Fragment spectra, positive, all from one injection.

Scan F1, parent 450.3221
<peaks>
76.0396, 433 (C2H6NO2+)
81.0701, 86 (C6H9+)
85.0650, 82 (C5H9O+)
93.0700, 52 (C7H9+)
95.0857, 78 (C7H11+)
107.0857, 91 (C8H11+)
109.1014, 58 (C8H13+)
119.0857, 62 (C9H11+)
121.1014, 78 (C9H13+)
125.0962, 55
133.1013, 88 (C10H13+)
135.1171, 102 (C10H15+)
145.1013, 56 (C11H13+)
147.1169, 106 (C11H15+)
149.1328, 110 (C11H17+)
158.0815, 250 (C7H12NO3+)
159.1171, 69 (C12H15+)
161.1327, 142 (C12H17+)
163.1120, 65 (C11H15O+)
163.1483, 50 (C12H19+)
175.1483, 163 (C13H19+)
177.1276, 74 (C12H17O+)
189.1640, 102 (C14H21+)
201.1638, 239 (C15H21+)
211.1485, 60 (C16H19+)
213.1641, 46 (C16H21+)
215.1799, 157 (C16H23+)
227.1283, 47
238.1440, 64 (C13H20NO3+)
321.2577, 220 (C24H33+)
322.2611, 58
339.2688, 341 (C24H35O+)
340.2716, 85
414.3009, 1000 (C26H40NO3+ loss of 2 H2O)
415.3040, 305
432.3125, 57 (C26H42NO4+ loss of H2O)
</peaks>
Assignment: Level 2: Glycoursodeoxycholic acid | C26H43NO5 | [M+H]+ | CC(CCC(=O)NCC(=O)O)C1CCC2C3C(O)CC4CC(O)CCC4(C)C3CCC12C. (Steroids and steroid derivatives). RT = 201 s

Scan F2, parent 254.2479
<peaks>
55.0548, 121 (C4H7+)
56.0500, 81 (C3H6N+)
57.0704, 140 (C4H9+)
67.0546, 168 (C5H7+)
69.0703, 229 (C5H9+)
71.0497, 96 (C4H7O+)
71.0859, 253 (C5H11+)
79.0545, 108 (C6H7+)
81.0701, 331 (C6H9+)
83.0857, 222 (C6H11+)
87.0443, 245
93.0700, 174 (C7H9+)
95.0856, 341 (C7H11+)
97.0648, 84 (C6H9O+)
97.1013, 154 (C7H13+)
99.0806, 232 (C6H11O+)
107.0856, 187 (C8H11+)
109.1014, 214 (C8H13+)
111.0806, 98 (C7H11O+)
119.0855, 104 (C9H11+)
121.1012, 194 (C9H13+)
123.0805, 101 (C8H11O+)
123.1169, 82 (C9H15+)
125.0963, 131 (C8H13O+)
127.1117, 103 (C8H15O+)
133.1013, 128 (C10H13+)
135.1169, 113 (C10H15+)
137.0961, 77 (C9H13O+)
141.0910, 107
145.1013, 76
151.1119, 131
195.1376, 91
224.2375, 147 (C15H30N+ loss of CH2O)
236.2373, 115 (C16H30N+ loss of H2O)
237.1848, 133
254.2478, 1000 (C16H32NO+ (precursor))
</peaks>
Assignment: Ion formula C16H32NO+; adduct and structure open. RT = 208 s

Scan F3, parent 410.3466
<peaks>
55.0547, 126 (C4H7+)
57.0704, 214 (C4H9+)
67.0547, 78 (C5H7+)
69.0703, 453 (C5H9+)
71.0858, 150 (C5H11+)
81.0701, 161 (C6H9+)
83.0857, 328 (C6H11+)
85.1013, 120 (C6H13+)
89.0598, 1000
93.0699, 109 (C7H9+)
95.0856, 178 (C7H11+)
97.1013, 370 (C7H13+)
99.0441, 104 (C5H7O2+)
107.0858, 97 (C8H11+)
109.0650, 69 (C7H9O+)
109.1012, 164 (C8H13+)
111.1169, 412 (C8H15+)
119.0855, 93 (C9H11+)
121.1012, 85 (C9H13+)
123.0803, 69 (C8H11O+)
123.1168, 71 (C9H15+)
125.0961, 83 (C8H13O+)
125.1325, 157 (C9H17+)
127.1120, 76 (C8H15O+)
133.0860, 419
133.1009, 70 (C10H13+)
145.1013, 79 (C11H13+)
159.1167, 84 (C12H15+)
177.1124, 232
195.1227, 794 (C8H19O5+)
196.1260, 74
205.1223, 104
223.1324, 89
261.1091, 102
375.3107, 213 (C21H43O5+ loss of H2O + NH3)
376.3136, 77
</peaks>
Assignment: Likely formula C21H44O6 ([M+NH4]+, ion C21H48NO6+). RT = 217 s

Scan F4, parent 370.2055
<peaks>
55.0548, 137 (C4H7+)
67.0547, 428 (C5H7+)
69.0703, 249 (C5H9+)
71.0859, 166 (C5H11+)
79.0545, 309 (C6H7+)
81.0702, 619 (C6H9+)
89.0599, 159
91.0544, 485 (C7H7+)
93.0700, 423 (C7H9+)
95.0493, 130 (C6H7O+)
95.0857, 474 (C7H11+)
105.0700, 621 (C8H9+)
107.0857, 312 (C8H11+)
109.0649, 142 (C7H9O+)
109.1013, 286 (C8H13+)
116.0708, 222 (C5H10NO2+)
117.0697, 170 (C9H9+)
119.0857, 729 (C9H11+)
121.1013, 288 (C9H13+)
122.0272, 1000 (C3H8NO2S+)
123.0806, 131 (C8H11O+)
123.1169, 287 (C9H15+)
125.0962, 128 (C8H13O+)
131.0856, 215 (C10H11+)
132.0115, 611 (C4H6NO2S+)
133.1013, 516 (C10H13+)
135.1170, 129 (C10H15+)
147.0805, 181 (C10H11O+)
147.1170, 281 (C11H15+)
151.0756, 130 (C9H11O2+)
187.1483, 134 (C14H19+)
189.1640, 797 (C14H21+)
310.1831, 581 (C17H28NO2S+ loss of C2H4O2)
317.2104, 133
324.1992, 366 (C18H30NO2S+ loss of CH2O2)
370.2046, 657 (C19H32NO4S+ (precursor))
</peaks>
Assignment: Likely formula C19H31NO4S ([M+H]+, ion C19H32NO4S+). RT = 196 s.
Structure candidates for C19H31NO4S [M+H]+, most likely first: CCCCCCCC=CC=CC=CC(CC(=O)O)SCC(N)C(=O)O (in silico): 0.14 | not listed: 0.86

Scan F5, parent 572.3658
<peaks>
87.0443, 96 (C4H7O2+)
89.0599, 191 (C4H9O2+)
99.0442, 64 (C5H7O2+)
103.0391, 490 (C4H7O3+)
131.0704, 47 (C6H11O3+)
133.0861, 124 (C6H13O3+)
135.1170, 58 (C10H15+)
147.0654, 50 (C6H11O4+)
197.1539, 1000 (C12H21O2+)
198.1572, 121
</peaks>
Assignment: Likely formula C26H50O12 ([M+NH4]+, ion C26H54NO12+). RT = 196 s

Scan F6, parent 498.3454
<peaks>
69.0702, 104 (C5H9+)
81.0702, 258 (C6H9+)
83.0858, 132 (C6H11+)
89.0598, 115
93.0701, 188 (C7H9+)
95.0857, 360 (C7H11+)
97.1014, 101 (C7H13+)
99.0442, 148 (C5H7O2+)
105.0700, 120 (C8H9+)
107.0856, 264 (C8H11+)
109.0649, 109 (C7H9O+)
109.1014, 230 (C8H13+)
111.0806, 126 (C7H11O+)
119.0858, 155 (C9H11+)
121.1013, 197 (C9H13+)
123.0808, 133 (C8H11O+)
125.0962, 195 (C8H13O+)
131.0856, 109 (C10H11+)
133.1013, 194 (C10H13+)
135.1170, 156 (C10H15+)
145.1013, 214 (C11H13+)
147.1172, 220 (C11H15+)
149.0964, 115 (C10H13O+)
149.1324, 122 (C11H17+)
153.0910, 104 (C9H13O2+)
159.1171, 189 (C12H15+)
161.1327, 196 (C12H17+)
173.1321, 109 (C13H17+)
201.1639, 105 (C15H21+)
213.1641, 120 (C16H21+)
215.1806, 102 (C16H23+)
383.2949, 340 (C26H39O2+)
427.2849, 1000 (C27H39O4+ loss of H9NO3)
428.2876, 369
445.2956, 376 (C27H41O5+ loss of 2 H2O + NH3)
446.3000, 137
</peaks>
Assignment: Likely formula C27H44O7 ([M+NH4]+, ion C27H48NO7+). Likely class: Steroids and steroid derivatives. RT = 201 s.
Structure candidates for C27H44O7 [M+NH4]+, most likely first: CC(CCCC(C(=O)O)C(=O)O)C1CCC2C3C(O)CC4CC(O)CCC4(C)C3CC(O)C12C (in silico): 0.13 | not listed: 0.87

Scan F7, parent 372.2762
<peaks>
55.0548, 256 (C4H7+)
67.0547, 611 (C5H7+)
69.0703, 397 (C5H9+)
71.0495, 488 (C4H7O+)
71.0859, 399 (C5H11+)
79.0545, 522 (C6H7+)
81.0702, 894 (C6H9+)
83.0858, 390 (C6H11+)
87.0443, 325 (C4H7O2+)
89.0599, 547
91.0544, 381 (C7H7+)
93.0701, 838 (C7H9+)
95.0857, 824 (C7H11+)
97.0649, 292 (C6H9O+)
99.0442, 1000 (C5H7O2+)
99.0806, 436 (C6H11O+)
105.0700, 363 (C8H9+)
107.0857, 659 (C8H11+)
109.0650, 263 (C7H9O+)
109.1013, 476 (C8H13+)
111.0807, 403 (C7H11O+)
117.0548, 316 (C5H9O3+)
117.0700, 257 (C9H9+)
119.0857, 557 (C9H11+)
121.1013, 548 (C9H13+)
123.0805, 274 (C8H11O+)
125.0962, 327 (C8H13O+)
131.0857, 370 (C10H11+)
133.0862, 331
133.1013, 419 (C10H13+)
135.1171, 343 (C10H15+)
139.0756, 264 (C8H11O2+)
147.1171, 272 (C11H15+)
167.1066, 317 (C10H15O2+)
189.1639, 325 (C14H21+)
301.2158, 278 (C20H29O2+ loss of H9NO3)
</peaks>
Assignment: Ion formula probably C20H38NO5+. RT = 203 s

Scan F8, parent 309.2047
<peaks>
55.0548, 60 (C4H7+)
67.0546, 94 (C5H7+)
71.0859, 80
79.0545, 80 (C6H7+)
81.0701, 150 (C6H9+)
83.0858, 67 (C6H11+)
93.0700, 115 (C7H9+)
95.0492, 66 (C6H7O+)
95.0856, 97 (C7H11+)
97.1012, 68 (C7H13+)
99.0442, 112 (C5H7O2+)
99.0805, 81 (C6H11O+)
105.0701, 66 (C8H9+)
107.0856, 111 (C8H11+)
109.0650, 79 (C7H9O+)
109.1013, 87 (C8H13+)
119.0856, 105 (C9H11+)
121.1013, 81 (C9H13+)
123.0806, 129 (C8H11O+)
125.0962, 91 (C8H13O+)
131.0857, 65 (C10H11+)
133.1013, 69 (C10H13+)
135.0806, 71 (C9H11O+)
137.0962, 67 (C9H13O+)
145.1013, 82 (C11H13+)
147.0806, 81 (C10H11O+)
149.0600, 57
151.1118, 65 (C10H15O+)
165.0914, 81 (C10H13O2+)
165.1276, 88
193.1225, 238 (C12H17O2+)
245.1903, 55
273.1849, 175
291.1948, 384 (C18H27O3+ loss of H2O)
292.1982, 75
309.2031, 1000 (C18H29O4+ (precursor))
</peaks>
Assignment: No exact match. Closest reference: FA 18:3;O2 ([M+H-H2O]+ 293.2111), shifted by +15.9949 (+O). (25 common, 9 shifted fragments) Ion formula C18H29O4+. The link is tentative. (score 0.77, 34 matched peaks). RT = 197 s

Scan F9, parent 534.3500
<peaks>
69.0704, 110 (C5H9+)
81.0701, 226 (C6H9+)
83.0857, 78 (C6H11+)
85.0650, 79 (C5H9O+)
93.0700, 98 (C7H9+)
95.0857, 229 (C7H11+)
97.1013, 82 (C7H13+)
105.0699, 106 (C8H9+)
107.0857, 161 (C8H11+)
109.1011, 182 (C8H13+)
119.0856, 127 (C9H11+)
121.1011, 100 (C9H13+)
125.0961, 112 (C8H13O+)
131.0855, 92 (C10H11+)
133.1013, 123 (C10H13+)
135.1170, 89 (C10H15+)
145.1013, 176 (C11H13+)
147.1170, 137 (C11H15+)
159.1169, 148 (C12H15+)
161.1326, 113 (C12H17+)
199.1478, 101 (C15H19+)
213.1642, 129 (C16H21+)
215.1802, 86 (C16H23+)
227.1797, 130 (C17H23+)
241.1953, 107 (C18H25+)
255.2109, 114 (C19H27+)
365.3208, 181
383.3314, 910
384.3353, 275
401.3419, 667
402.3455, 217
454.3902, 87 (C27H52NO4+ loss of SO3)
463.2881, 1000 (C27H43O4S+ loss of H9NO3)
464.2915, 327
481.2986, 314 (C27H45O5S+ loss of 2 H2O + NH3)
482.3002, 91
</peaks>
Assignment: Likely formula C27H48O7S ([M+NH4]+, ion C27H52NO7S+). Likely class: Steroids and steroid derivatives. RT = 210 s.
Structure candidates for C27H48O7S [M+NH4]+, most likely first: CC(CCCC(C)C1CCC2C3C(O)CC4CC(O)CCC4(C)C3CC(O)C12C)COS(=O)(=O)O (in silico): 0.13 | not listed: 0.87

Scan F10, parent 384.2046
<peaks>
57.0704, 74 (C4H9+)
85.1014, 1000 (C6H13+)
86.1046, 62
99.0077, 154 (C4H3O3+)
101.0234, 71 (C4H5O3+)
180.9802, 309 (C4H5O6S+)
198.9908, 785 (C4H7O7S+)
</peaks>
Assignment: Likely formula C16H30O7S ([M+NH4]+, ion C16H34NO7S+). Likely class: Fatty Acyls. RT = 207 s.
Structure candidates for C16H30O7S [M+NH4]+, most likely first: 1,4-di(hexan-2-yloxy)-1,4-dioxobutane-2-sulfonic acid, CCCCC(C)OC(=O)CC(C(=O)OC(C)CCCC)S(=O)(=O)O: 0.06 | CC(C)CC(C)OC(=O)CC(C(=O)OC(C)CC(C)C)S(=O)(=O)O: 0.05 | 1,4-bis(2-ethylbutoxy)-1,4-dioxobutane-2-sulfonic acid, CCC(CC)COC(=O)CC(C(=O)OCC(CC)CC)S(=O)(=O)O: 0.04 | 1,4-dihexoxy-1,4-dioxobutane-2-sulfonic acid, CCCCCCOC(=O)CC(C(=O)OCCCCCC)S(=O)(=O)O: 0.03 | CC(OC(=O)CC(C(=O)OC(C)C(C)(C)C)S(=O)(=O)O)C(C)(C)C: 0.03 | not listed: 0.79

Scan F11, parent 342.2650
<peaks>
60.0813, 88 (C3H10N+)
67.0547, 44 (C5H7+)
69.0703, 59 (C5H9+)
71.0859, 43 (C5H11+)
81.0702, 87 (C6H9+)
83.0858, 65 (C6H11+)
85.0286, 1000 (C4H5O2+)
86.0320, 40
93.0700, 64 (C7H9+)
95.0857, 103 (C7H11+)
97.1014, 56 (C7H13+)
99.0806, 47 (C6H11O+)
105.0337, 151 (C7H5O+)
107.0856, 64 (C8H11+)
109.1014, 56 (C8H13+)
119.0856, 47 (C9H11+)
121.1014, 51 (C9H13+)
125.0961, 48 (C8H13O+)
133.1013, 40 (C10H13+)
149.0599, 53 (C9H9O2+)
163.0756, 228 (C10H11O2+)
181.1590, 55 (C12H21O+)
283.1902, 144 (C16H27O4+ loss of C3H9N)
289.1797, 49
307.1905, 40
342.2647, 391 (C19H36NO4+ (precursor))
</peaks>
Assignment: Level 3: CAR 12:1 | C19H35NO4 | [M+H]+. RT = 199 s

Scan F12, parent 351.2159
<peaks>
67.0546, 100 (C5H7+)
71.0859, 221 (C5H11+)
79.0544, 88 (C6H7+)
81.0701, 88 (C6H9+)
91.0543, 109 (C7H7+)
93.0700, 98 (C7H9+)
95.0492, 69 (C6H7O+)
95.0856, 79 (C7H11+)
99.0441, 66 (C5H7O2+)
99.0805, 187 (C6H11O+)
105.0336, 78 (C7H5O+)
105.0700, 134 (C8H9+)
107.0492, 248 (C7H7O+)
107.0856, 97 (C8H11+)
117.0699, 84 (C9H9+)
119.0856, 156 (C9H11+)
125.0962, 87 (C8H13O+)
133.0649, 76 (C9H9O+)
133.1013, 128 (C10H13+)
135.0804, 68 (C9H11O+)
143.0856, 91 (C11H11+)
147.0805, 125 (C10H11O+)
149.0963, 97 (C10H13O+)
151.1117, 71 (C10H15O+)
153.0911, 77 (C9H13O2+)
161.0962, 343 (C11H13O+)
165.0911, 90 (C10H13O2+)
167.1068, 71 (C10H15O2+)
171.0804, 77 (C12H11O+)
179.1069, 91 (C11H15O2+)
189.0911, 119 (C12H13O2+)
197.0806, 118 (C10H13O4+)
207.1012, 83 (C12H15O3+)
315.1951, 117 (C20H27O3+ loss of 2 H2O)
333.2047, 124 (C20H29O4+ loss of H2O)
351.2146, 1000 (C20H31O5+ (precursor))
</peaks>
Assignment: Ion formula C20H31O5+; adduct and structure open. RT = 218 s

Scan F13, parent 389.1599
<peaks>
67.0546, 74 (C5H7+)
81.0701, 86 (C6H9+)
83.0858, 51 (C6H11+)
85.0286, 444 (C4H5O2+)
89.0598, 79 (C4H9O2+)
93.0699, 77 (C7H9+)
95.0856, 109 (C7H11+)
97.0650, 44 (C6H9O+)
97.1012, 47 (C7H13+)
99.0805, 55 (C6H11O+)
105.0336, 221 (C7H5O+)
105.0701, 44 (C8H9+)
107.0856, 65 (C8H11+)
109.1012, 118 (C8H13+)
119.0856, 54 (C9H11+)
121.1012, 60 (C9H13+)
125.0961, 74 (C8H13O+)
133.0859, 47 (C6H13O3+)
133.1012, 42 (C10H13+)
137.0963, 51 (C9H13O+)
149.0599, 652 (C9H9O2+)
155.1068, 171 (C9H15O2+)
173.1176, 157 (C9H17O3+)
189.1124, 44 (C9H17O4+)
202.9621, 483 (C4H4NaO6S+)
220.9730, 1000 (C4H6NaO7S+)
221.9753, 61
355.2109, 41
</peaks>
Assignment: Likely formula C16H30O7S ([M+Na]+, ion C16H30NaO7S+). Likely class: Fatty Acyls. Another ion of the same compound would help confirm this. RT = 208 s

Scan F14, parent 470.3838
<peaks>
67.0547, 142 (C5H7+)
81.0702, 318 (C6H9+)
83.0858, 159 (C6H11+)
89.0598, 139
93.0700, 211 (C7H9+)
95.0857, 335 (C7H11+)
97.1014, 229 (C7H13+)
99.0443, 160 (C5H7O2+)
105.0700, 122 (C8H9+)
107.0856, 282 (C8H11+)
109.0650, 142 (C7H9O+)
109.1013, 283 (C8H13+)
119.0859, 156 (C9H11+)
121.1013, 246 (C9H13+)
123.0808, 132 (C8H11O+)
125.0963, 374 (C8H13O+)
133.1014, 188 (C10H13+)
135.1170, 255 (C10H15+)
138.0914, 135
140.0682, 206
145.1014, 215 (C11H13+)
147.1171, 133 (C11H15+)
159.1172, 126 (C12H15+)
163.1120, 338 (C11H15O+)
183.1022, 144 (C10H15O3+)
189.1120, 187 (C9H17O4+)
209.1165, 147 (C12H17O3+)
226.1230, 306
227.1281, 1000 (C12H19O4+)
245.1384, 211 (C12H21O5+)
381.3160, 680 (C27H41O+ loss of H11NO4)
382.3188, 218
399.3267, 359 (C27H43O2+ loss of H9NO3)
417.3390, 184 (C27H45O3+ loss of 2 H2O + NH3)
435.2789, 140
453.2463, 143
</peaks>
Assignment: Likely formula C27H48O5 ([M+NH4]+, ion C27H52NO5+). RT = 204 s

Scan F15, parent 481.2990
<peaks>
55.0548, 164 (C4H7+)
67.0546, 185 (C5H7+)
69.0703, 334 (C5H9+)
81.0701, 467 (C6H9+)
83.0858, 255 (C6H11+)
89.0599, 282
93.0701, 297 (C7H9+)
95.0856, 598 (C7H11+)
105.0700, 261 (C8H9+)
107.0857, 378 (C8H11+)
109.1013, 400 (C8H13+)
119.0857, 269 (C9H11+)
121.1012, 286 (C9H13+)
123.1170, 173 (C9H15+)
125.0963, 182 (C8H13O+)
126.0220, 283
131.0858, 169 (C10H11+)
133.0862, 171
133.1012, 299 (C10H13+)
135.1168, 248 (C10H15+)
145.1012, 344 (C11H13+)
147.1169, 367 (C11H15+)
159.1171, 312 (C12H15+)
161.1328, 219 (C12H17+)
201.1642, 173 (C15H21+)
213.1642, 306 (C16H21+)
215.1801, 214 (C16H23+)
255.2112, 224 (C19H27+)
365.3210, 366
383.3316, 557 (C27H43O+ loss of H2O4S)
384.3346, 182
401.3424, 226 (C27H45O2+ loss of SO3)
411.2901, 217 (C27H39O3+ loss of H6O2S)
429.3021, 207
463.2882, 1000 (C27H43O4S+ loss of H2O)
464.2895, 435
</peaks>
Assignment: Likely formula C27H48O7S ([M+H-2H2O]+, ion C27H45O5S+). Likely class: Steroids and steroid derivatives. RT = 210 s.
Structure candidates for C27H48O7S [M+H-2H2O]+, most likely first: CC(CCCC(C)C1CCC2C3C(O)CC4CC(O)CCC4(C)C3CC(O)C12C)COS(=O)(=O)O (in silico): 0.10 | not listed: 0.90

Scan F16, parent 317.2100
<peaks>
55.0548, 422 (C4H7+)
67.0547, 462 (C5H7+)
69.0703, 380 (C5H9+)
71.0495, 464 (C4H7O+)
71.0860, 422 (C5H11+)
79.0545, 368 (C6H7+)
81.0702, 773 (C6H9+)
85.0650, 390 (C5H9O+)
91.0544, 831 (C7H7+)
93.0701, 819 (C7H9+)
95.0857, 890 (C7H11+)
97.0651, 402 (C6H9O+)
99.0442, 355 (C5H7O2+)
99.0807, 387 (C6H11O+)
105.0701, 688 (C8H9+)
107.0492, 367 (C7H7O+)
107.0857, 490 (C8H11+)
109.1013, 521 (C8H13+)
111.0806, 490 (C7H11O+)
117.0700, 471 (C9H9+)
119.0857, 655 (C9H11+)
121.1014, 390 (C9H13+)
125.0963, 437 (C8H13O+)
131.0857, 713 (C10H11+)
133.1014, 516 (C10H13+)
141.0911, 483 (C8H13O2+)
143.0860, 346 (C11H11+)
145.1012, 513 (C11H13+)
149.0601, 743 (C9H9O2+)
150.0632, 631
169.1015, 366 (C13H13+)
175.1483, 356 (C13H19+)
187.1483, 458 (C14H19+)
281.2260, 344
299.2000, 775 (C20H27O2+ loss of H2O)
317.2106, 1000 (C20H29O3+ (precursor))
</peaks>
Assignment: Ion formula C20H29O3+; adduct and structure open. RT = 197 s

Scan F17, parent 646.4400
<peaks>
87.0443, 89 (C4H7O2+)
89.0599, 683 (C4H9O2+)
95.0856, 45 (C7H11+)
99.0442, 73 (C5H7O2+)
133.0861, 422 (C6H13O3+)
135.1171, 71 (C10H15+)
177.1123, 118 (C8H17O4+)
197.1538, 1000 (C12H21O2+)
198.1570, 104
</peaks>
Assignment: Likely formula C30H60O13 ([M+NH4]+, ion C30H64NO13+). RT = 195 s.
Structure candidates for C30H60O13 [M+NH4]+, most likely first: O=C(CCCCCCCCCO)OCCOCCOCCOCCOCCOCCOCCOCCOCCOCCO (in silico): 0.12 | not listed: 0.88

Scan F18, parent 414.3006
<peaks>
76.0396, 941 (C2H6NO2+)
81.0701, 350 (C6H9+)
85.0650, 161 (C5H9O+)
93.0700, 231 (C7H9+)
95.0857, 300 (C7H11+)
97.1013, 148 (C7H13+)
105.0699, 165 (C8H9+)
107.0857, 338 (C8H11+)
109.1013, 233 (C8H13+)
119.0858, 192 (C9H11+)
121.1013, 281 (C9H13+)
123.1170, 173 (C9H15+)
125.0962, 215 (C8H13O+)
133.1013, 319 (C10H13+)
135.1169, 262 (C10H15+)
145.1014, 183 (C11H13+)
147.1170, 294 (C11H15+)
149.1327, 248 (C11H17+)
158.0815, 423 (C7H12NO3+)
159.1170, 212 (C12H15+)
161.1327, 322 (C12H17+)
163.1120, 148 (C11H15O+)
173.1325, 137 (C13H17+)
175.1483, 277 (C13H19+)
177.1276, 164 (C12H17O+)
187.1483, 142 (C14H19+)
189.1640, 189 (C14H21+)
201.1640, 602 (C15H21+)
209.1173, 328 (C12H17O3+)
213.1638, 144 (C16H21+)
215.1798, 450 (C16H23+)
321.2578, 404 (C24H33+ loss of C2H7NO3)
339.2689, 529 (C24H35O+ loss of C2H5NO2)
340.2720, 151
379.2496, 136
414.3007, 1000 (C26H40NO3+ (precursor))
</peaks>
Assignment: Ion formula C26H40NO3+; adduct and structure open. Likely class: Steroids and steroid derivatives. May be an in-source fragment. RT = 202 s

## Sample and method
Species: Homo sapiens
Mass spectrometer: Q Exactive
Sample: time: day 3; method: C18 reverse phase, positive ESI, Q Exactive; extract: ethanol-water (9:1); material: feces
Tags: SEED, untargeted metabolomics, fecal
